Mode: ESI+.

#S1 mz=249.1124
strong (> 30 %): [249.1125 [precursor]]
medium (10–30 %): [187.0756 [C12H11O2+ (loss of C2H6O2)], 159.0808 [C11H11O+ (loss of C3H6O3)]]
weak (≤ 10 %): [231.1015 [C14H15O3+ (loss of H2O)], 219.1014 [C13H15O3+ (loss of CH2O)], 204.0786 [C12H12O3+•], 199.0765 [C13H11O2+ (loss of CH6O2)], 189.0914 [C12H13O2+ (loss of C2H4O2)], 171.0812 [C12H11O+ (loss of C2H6O3)], 161.0964 [C11H13O+ (loss of C3H4O3)], 157.0651 [C11H9O+ (loss of C3H8O3)], 131.0860 [C10H11+], 129.0702 [C10H9+]]
Interpretation: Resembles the [M+H-H2O]+ spectrum of 1-[3-hydroxy-2-(2-hydroxypropan-2-yl)-2,3-dihydro-1-benzofuran-5-yl]ethanone (CC(=O)c1ccc2c(c1)C(O)C(C(C)(C)O)O2, m/z 219.1016); the precursor differs by +CH2O. That gives C14H17O4+. Treat the relationship as a lead only. RT = 232 s

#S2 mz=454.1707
strong (> 30 %): [165.0549 [C9H9O3+], 123.0445 [C7H7O2+]]
medium (10–30 %): [275.0919 [C15H15O5+], 147.0443 [C9H7O2+]]
weak (≤ 10 %): [149.0601 [C9H9O2+], 85.0291]
Interpretation: Likely formula C21H24O10 ([M+NH4]+, ion C21H28NO10+). Likely class: Flavonoids. (p = 0.73). RT = 221 s

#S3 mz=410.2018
strong (> 30 %): [163.0605 [C6H11O5+], 145.0499 [C6H9O4+], 127.0394 [C6H7O3+], 103.0396 [C4H7O3+], 85.0291 [C4H5O2+]]
medium (10–30 %): [307.1044 [C12H19O9+], 255.1239, 195.1019 [C11H15O3+], 177.0916 [C11H13O2+], 109.0289 [C6H5O2+], 99.0448 [C5H7O2+], 97.0290 [C5H5O2+]]
weak (≤ 10 %): [357.7719, 289.0910, 271.0819, 247.0801, 213.1125 [C11H17O4+], 195.1377, 187.0604 [C8H11O5+], 183.1018, 165.0909 [C10H13O2+], 159.0806, 153.0913 [C9H13O2+], 149.0962 [C10H13O+], 147.0811, 135.0814, 127.0753, 123.9840, 111.0812, 109.0656, 107.0866, 97.0655 [C6H9O+], 93.0706, 85.0654 [C5H9O+], 81.0706, 81.0344 [C5H5O+]]
Interpretation: Likely formula C17H28O10 ([M+NH4]+, ion C17H32NO10+). (p = 0.99). RT = 221 s.
Structure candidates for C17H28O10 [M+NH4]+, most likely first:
C=C(C)CCOC1OC(COC(=O)CC(C)(O)CC(=O)O)C(O)C(O)C1O (in silico) 0.17
none of these 0.83

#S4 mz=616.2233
strong (> 30 %): [123.0445 [C7H7O2+]]
medium (10–30 %): [275.0922 [C15H15O5+], 165.0549 [C9H9O3+], 149.0600 [C9H9O2+]]
weak (≤ 10 %): [315.1063, 153.0549 [C8H9O3+], 147.0445 [C9H7O2+], 145.0497, 127.0392, 97.0290, 85.0291]
Interpretation: Likely formula C27H34O15 ([M+NH4]+, ion C27H38NO15+). Likely class: Flavonoids. (p = 0.99). RT = 231 s.
Structure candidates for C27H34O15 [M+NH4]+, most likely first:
OCC1OC(Oc2ccc3c(c2)OC(c2ccc(O)c(OC4OC(CO)C(O)C(O)C4O)c2)C(O)C3)C(O)C(O)C1O (in silico) 0.09
OCC1OC(Oc2ccc3c(c2)OC(c2ccc(OC4OC(CO)C(O)C(O)C4O)c(O)c2)C(O)C3)C(O)C(O)C1O (in silico) 0.03
none of these 0.88

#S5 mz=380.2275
strong (> 30 %): [165.1276 [C11H17O+], 147.1170 [C11H15+], 123.1172 [C9H15+]]
medium (10–30 %): [183.1379 [C11H19O2+], 121.1016 [C9H13+], 105.0707 [C8H9+], 81.0706 [C6H9+]]
weak (≤ 10 %): [137.1326 [C10H17+], 119.0861 [C9H11+], 107.0860 [C8H11+], 102.0056, 95.0863 [C7H11+], 93.0703, 91.0548 [C7H7+], 85.0292 [C4H5O2+], 84.9614, 83.0863 [C6H11+], 77.9601]
Interpretation: Likely formula C17H30O8 ([M+NH4]+, ion C17H34NO8+). Likely class: Fatty Acyls. (p = 0.99). RT = 251 s.
Structure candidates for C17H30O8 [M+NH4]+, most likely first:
CC(CCCCCC1CCC(=O)O1)OC1OC(CO)C(O)C(O)C1O (in silico) 0.06
CCC(CCCC1CC1CC(=O)O)OC1OC(CO)C(O)C(O)C1O 0.04
none of these 0.90

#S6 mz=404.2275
strong (> 30 %): [207.1385 [C13H19O2+], 165.1277 [C11H17O+]]
medium (10–30 %): [189.1277 [C13H17O+], 179.1432 [C12H19O+], 147.1169 [C11H15+], 137.0961 [C9H13O+], 123.1173 [C9H15+]]
weak (≤ 10 %): [225.1481, 205.7573, 174.1041, 171.1172, 161.1324 [C12H17+], 153.0911 [C9H13O2+], 151.0757 [C9H11O2+], 149.0961 [C10H13O+], 135.1172, 135.0805 [C9H11O+], 125.0600 [C7H9O2+], 123.0810, 121.1010 [C9H13+], 119.0860, 109.0654 [C7H9O+], 107.0863 [C8H11+], 95.1041, 85.0291 [C4H5O2+], 83.0499]
Interpretation: Likely formula C19H30O8 ([M+NH4]+, ion C19H34NO8+). (p = 0.98). RT = 246 s.
Structure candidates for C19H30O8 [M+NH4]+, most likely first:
CC(=O)CCC1=C(C)C(=O)C(OC2OC(CO)C(O)C(O)C2O)CC1(C)C 0.07
CC(=O)C=CC12OC1(C)CC(OC1OC(CO)C(O)C(O)C1O)CC2(C)C 0.03
none of these 0.90

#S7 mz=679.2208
strong (> 30 %): [679.2224 [precursor]]
medium (10–30 %): [499.1441, 347.0953 [C12H20NaO10+]]
weak (≤ 10 %): [551.7472]
Interpretation: Composition C30H40NaO16+; not identified further. (p = 0.97). RT = 240 s

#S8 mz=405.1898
strong (> 30 %): [167.0706 [C9H11O3+]]
medium (10–30 %): [193.0863 [C11H13O3+], 163.0757 [C10H11O2+]]
weak (≤ 10 %): [373.1046, 355.1533, 345.1095, 327.0972, 323.1282, 309.0871, 237.1121, 233.1176, 219.1023, 187.0752, 181.0860 [C10H13O3+], 179.0705, 177.0920 [C11H13O2+], 175.0759, 161.0599 [C10H9O2+], 151.0761 [C9H11O2+], 147.0443, 145.0652, 137.0600, 133.0650 [C9H9O+], 131.0493 [C9H7O+], 121.0651, 107.0497 [C7H7O+], 105.0706]
Interpretation: Composition C22H29O7+; not identified further. (p = 1.00). RT = 249 s

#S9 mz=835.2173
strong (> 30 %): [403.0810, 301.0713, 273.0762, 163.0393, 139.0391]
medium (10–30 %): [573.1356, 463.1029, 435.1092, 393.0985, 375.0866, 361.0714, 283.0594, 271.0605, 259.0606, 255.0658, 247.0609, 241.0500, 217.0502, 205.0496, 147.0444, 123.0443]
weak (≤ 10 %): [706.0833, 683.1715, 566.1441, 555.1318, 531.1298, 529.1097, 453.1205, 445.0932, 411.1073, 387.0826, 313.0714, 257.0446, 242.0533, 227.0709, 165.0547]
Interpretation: Not annotated. RT = 249 s

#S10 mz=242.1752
strong (> 30 %): [189.1277 [C13H17O+ (loss of 2 H2O + NH3)], 131.0858 [C10H11+], 107.0860 [C8H11+]]
medium (10–30 %): [207.1383 [C13H19O2+ (loss of H2O + NH3)], 149.0962 [C10H13O+ (loss of C3H11NO2)], 147.1170 [C11H15+ (loss of C2H9NO3)], 121.1015 [C9H13+]]
weak (≤ 10 %): [242.1754 [precursor], 197.1170, 171.1169 [C13H15+ (loss of H9NO3)], 165.1276, 151.0757, 145.1013, 137.0962 [C9H13O+], 127.0759 [C7H11O2+], 121.0655, 105.0704 [C8H9+], 97.0654 [C6H9O+], 95.0862 [C7H11+], 93.0704 [C7H9+], 91.0550, 79.0548]
Interpretation: Composition C13H24NO3+; not identified further. (p = 1.00). RT = 227 s

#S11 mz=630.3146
strong (> 30 %): [405.1925 [C22H29O7+], 193.0863 [C11H13O3+], 167.0706 [C9H11O3+]]
medium (10–30 %): [387.1813, 355.1545, 289.1036 [C23H13+], 289.0701, 163.0757 [C10H11O2+], 153.0552 [C8H9O3+]]
weak (≤ 10 %): [260.8953, 223.0802, 209.8494, 107.0495 [C7H7O+], 78.9226]
Interpretation: Likely formula C30H44O13 ([M+NH4]+, ion C30H48NO13+). (p = 0.96). RT = 222 s

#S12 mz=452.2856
strong (> 30 %): [237.1853 [C15H25O2+], 219.1747 [C15H23O+], 133.1014 [C10H13+], 121.1016 [C9H13+]]
medium (10–30 %): [201.1638 [C15H21+], 167.1429 [C11H19O+], 159.1173 [C12H15+], 153.1274 [C10H17O+], 151.1123 [C10H15O+], 147.1170 [C11H15+], 145.1011 [C11H13+], 143.1069 [C8H15O2+], 139.1118 [C9H15O+], 127.1117 [C8H15O+], 125.0962 [C8H13O+], 123.1173 [C9H15+], 119.0862 [C9H11+], 109.1016 [C8H13+], 107.0859 [C8H11+], 105.0704 [C8H9+], 95.0861 [C7H11+], 83.0498 [C5H7O+], 81.0706 [C6H9+]]
weak (≤ 10 %): [371.9610, 220.1815, 173.1325 [C13H17+], 163.1109, 161.1326 [C12H17+], 159.1026 [C8H15O3+], 155.1068 [C9H15O2+], 153.0553 [C8H9O3+], 149.1330 [C11H17+], 135.1169 [C10H15+], 131.0858 [C10H11+], 99.0805 [C6H11O+], 93.0703 [C7H9+]]
Interpretation: Likely formula C21H38O9 ([M+NH4]+, ion C21H42NO9+). (p = 0.99). RT = 240 s

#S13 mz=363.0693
strong (> 30 %): [199.0369 [C10H8NaO3+], 187.0216 [C5H8NaO6+], 177.0548 [C10H9O3+], 145.0286 [C9H5O2+]]
medium (10–30 %): [363.0694 [precursor]]
weak (≤ 10 %): [321.9146, 303.9054, 290.8036, 284.1585, 203.8580, 164.9208]
Interpretation: Likely formula C15H16O9 ([M+Na]+, ion C15H16NaO9+). Likely class: Cinnamic acids and derivatives. (p = 1.00). RT = 223 s

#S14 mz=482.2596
strong (> 30 %): [153.1276 [C10H17O+]]
medium (10–30 %): [135.1172 [C10H15+], 127.0393 [C6H7O3+], 115.0394 [C5H7O3+], 107.0860 [C8H11+], 97.0291 [C5H5O2+], 93.0705 [C7H9+], 85.0291 [C4H5O2+]]
weak (≤ 10 %): [333.1927, 315.1800 [C16H27O6+], 297.1706, 295.1021, 279.1593, 261.1492 [C16H21O3+], 241.0709, 231.1363, 223.0605, 219.1384, 207.1387, 189.1281, 177.1285, 173.0972, 165.1279 [C11H17O+], 163.0610, 153.0547, 151.1117, 147.0810, 145.0497 [C6H9O4+], 137.1333, 133.0499 [C5H9O4+], 125.1330 [C9H17+], 119.0860 [C9H11+], 109.1016, 95.0861, 83.0862, 81.0707 [C6H9+]]
Interpretation: Likely formula C21H36O11 ([M+NH4]+, ion C21H40NO11+). (p = 0.93). RT = 225 s.
Structure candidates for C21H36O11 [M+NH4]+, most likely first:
C=CC1(C)CCC(C(C)(C)OC2OC(COC3OCC(O)(CO)C3O)C(O)C(O)C2O)O1 0.13
CC1(C)C2CCC(O)(COC3OC(COC4OCC(O)(CO)C4O)C(O)C(O)C3O)C1C2 0.04
CC1(C)OC2(C)CCC1CC2OC1OC(COC2OCC(O)(CO)C2O)C(O)C(O)C1O 0.04
Linalool oxide D 3-[apiosyl-(1->6)-glucoside], C=CC1(C)CCC(OC2OC(COC3OCC(O)(CO)C3O)C(O)C(O)C2O)C(C)(C)O1 0.04
none of these 0.75

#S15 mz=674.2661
strong (> 30 %): [333.1335 [C18H21O6+], 153.0548 [C8H9O3+]]
medium (10–30 %): [193.0862 [C11H13O3+]]
weak (≤ 10 %): [181.0861 [C10H13O3+], 161.0599 [C10H9O2+]]
Interpretation: Likely formula C30H40O16 ([M+NH4]+, ion C30H44NO16+). (p = 0.98). RT = 244 s

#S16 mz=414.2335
strong (> 30 %): [145.0499 [C6H9O4+], 127.0393 [C6H7O3+], 115.0395 [C5H7O3+], 97.0290 [C5H5O2+], 85.0291 [C4H5O2+]]
medium (10–30 %): [199.0758 [C13H11O2+], 163.0601 [C6H11O5+], 133.0500 [C5H9O4+]]
weak (≤ 10 %): [265.1643, 259.0810, 251.1255, 241.0730, 223.0610, 217.0866, 180.8402, 150.0769 [C5H12NO4+], 132.0665, 109.0293 [C6H5O2+], 99.0449 [C5H7O2+], 91.0398 [C3H7O3+], 87.0450 [C4H7O2+]]
Interpretation: Likely formula C17H32O10 ([M+NH4]+, ion C17H36NO10+). Likely class: Fatty Acyls. (p = 0.99). RT = 234 s.
Structure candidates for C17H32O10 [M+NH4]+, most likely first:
hexyl 6-O-pentopyranosylhexopyranoside, CCCCCCOC1OC(COC2OCC(O)C(O)C2O)C(O)C(O)C1O 0.42
1-Hexanol arabinosylglucoside, CCCCCCOC1OC(COC2OC(CO)C(O)C2O)C(O)C(O)C1O 0.09
none of these 0.49

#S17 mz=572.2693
strong (> 30 %): [375.1810 [C21H27O6+], 357.1698, 167.0706 [C9H11O3+], 163.0755 [C10H11O2+], 137.0600 [C8H9O2+]]
medium (10–30 %): [325.1440, 151.0756 [C9H11O2+], 131.0494 [C9H7O+]]
weak (≤ 10 %): [375.2281, 293.1167, 265.1223, 261.0905, 233.1176 [C14H17O3+], 219.1022, 213.1850 [C13H25O2+], 203.1067 [C13H15O2+], 201.0919, 195.1747, 193.0862 [C11H13O3+], 189.0914, 187.0757 [C12H11O2+], 179.0706 [C10H11O3+], 177.1642, 175.0755 [C11H11O2+], 161.0600, 147.0807, 145.0651, 135.0808 [C9H11O+], 133.0651 [C9H9O+], 123.0809, 107.0496 [C7H7O+], 103.0548, 97.0291]
Interpretation: Likely formula C27H38O12 ([M+NH4]+, ion C27H42NO12+). Likely class: Lignan glycosides. (p = 0.99). RT = 223 s.
Structure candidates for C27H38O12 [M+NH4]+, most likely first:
COc1cc(CC(COC2OC(CO)C(O)C(O)C2O)C(CO)Cc2cc(OC)c(O)c(OC)c2)ccc1O (in silico) 0.11
COc1cc(CC(CO)C(COC2OC(CO)C(O)C(O)C2O)Cc2cc(OC)c(O)c(OC)c2)ccc1O (in silico) 0.06
none of these 0.83

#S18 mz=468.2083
strong (> 30 %): [257.1386 [C13H21O5+], 239.1280 [C13H19O4+], 165.0914 [C10H13O2+], 137.0963 [C9H13O+]]
medium (10–30 %): [201.1126 [C10H17O4+], 183.1021 [C10H15O3+], 155.1069 [C9H15O2+], 109.1017 [C8H13+]]
weak (≤ 10 %): [433.1682, 275.1481, 163.0751, 147.0809, 141.0181 [C6H5O4+], 136.0842, 135.0806, 125.0601, 121.1014, 95.0862]
Interpretation: Likely formula C19H30O12 ([M+NH4]+, ion C19H34NO12+). Likely class: Fatty Acyls. (p = 0.99). RT = 239 s

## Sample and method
Source: Psychotria insularum
Mass spectrometer: Q Exactive
Preparation in this study: Samples incubated with metal mix (500 uM or 1 mM iron) and analysed by LC-MS/MS on a Q Exactive.
Treatment: no metal added
Material: leaf extract
Data set: 10142020 Fe binding compounds
MassIVE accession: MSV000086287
